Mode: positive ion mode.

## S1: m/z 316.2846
280.2654 : 100 [C18H34NO+ (loss of 2 H2O)]
316.2852 : 48 [C18H38NO3+ (precursor)]
298.2738 : 44 [C18H36NO2+ (loss of H2O)]
250.2510 : 33 [C17H32N+ (loss of CH6O3)]
281.2663 : 31
282.2693 : 21
248.2316 : 17
252.2631 : 15
278.2455 : 14
197.1880 : 13 [C13H25O+ (loss of C5H13NO2)]
314.0768 : 12
83.0508 : 11
93.0604 : 11
95.0905 : 11
Result: Ion formula C18H38NO3+; adduct and structure open. RT 299 s.

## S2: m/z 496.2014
185.0805 : 100 [C9H13O4+]
186.0831 : 20
299.1103 : 18 [C14H19O7+ (loss of C6H15NO6)]
347.1374 : 18
170.0583 : 11 [C11H8NO+]
127.0492 : 10
251.0939 : 9
298.0180 : 8
282.1135 : 7
147.8079 : 7
263.0888 : 7 [C14H15O5+]
193.0702 : 7 [C7H13O6+]
222.0800 : 7
182.0569 : 7
Result: Ion C20H34NO13+, likely [M+NH4]+ of C20H30O13; structure open. RT 138 s.

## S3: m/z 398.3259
398.3270 : 100 [C23H44NO4+ (precursor)]
296.2963 : 25 [C19H38NO+ (loss of C4H6O3)]
85.0273 : 18 [C4H5O2+]
270.1921 : 9
396.2927 : 8
297.2921 : 8
144.1015 : 8 [C7H14NO2+]
339.2507 : 8 [C20H35O4+ (loss of C3H9N)]
359.1835 : 7
368.1947 : 7
351.1625 : 6
139.1111 : 6 [C9H15O+]
159.0765 : 6
383.2903 : 6
Result: CAR 16:1, C23H43NO4, [M+H]+; acylcarnitine by its class-specific fragments. RT 358 s.

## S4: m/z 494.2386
107.0480 : 100 [C7H7O+]
315.1590 : 99 [C19H23O4+ (loss of C6H13NO5)]
133.0653 : 90 [C9H9O+]
297.1489 : 76 [C19H21O3+ (loss of C6H15NO6)]
177.0934 : 39
192.1102 : 36
191.1006 : 34
140.0753 : 28
149.0594 : 27 [C9H9O2+]
315.1134 : 22
390.3132 : 22
279.1332 : 22
315.2299 : 22 [C21H31O2+ (loss of C4H5NO7)]
150.0642 : 21
Result: Ion formula C25H36NO9+; adduct and structure open. RT 198 s.

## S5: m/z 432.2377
119.0857 : 100 [C9H11+]
135.0801 : 72 [C9H11O+]
415.2108 : 50 [C24H31O6+ (loss of NH3)]
416.2120 : 43
147.0650 : 37 [C6H11O4+]
281.1392 : 18 [C15H21O5+ (loss of C9H13NO)]
415.2602 : 17
133.0676 : 16
397.2679 : 16
107.0902 : 15
397.2085 : 15
111.0434 : 14 [C6H7O2+]
136.0873 : 14
367.2112 : 13 [C20H31O6+ (loss of C4H3N)]
Result: Ion formula C24H34NO6+; adduct and structure open. RT 323 s.

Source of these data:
Source: Homo sapiens
Instrument: maXis
Method: C18 positive ESI, maXis Q-TOF
Clinical group: healthy
Time: week 8
Treatment: personal products resumed
Material: skin swab, Armpit
Study: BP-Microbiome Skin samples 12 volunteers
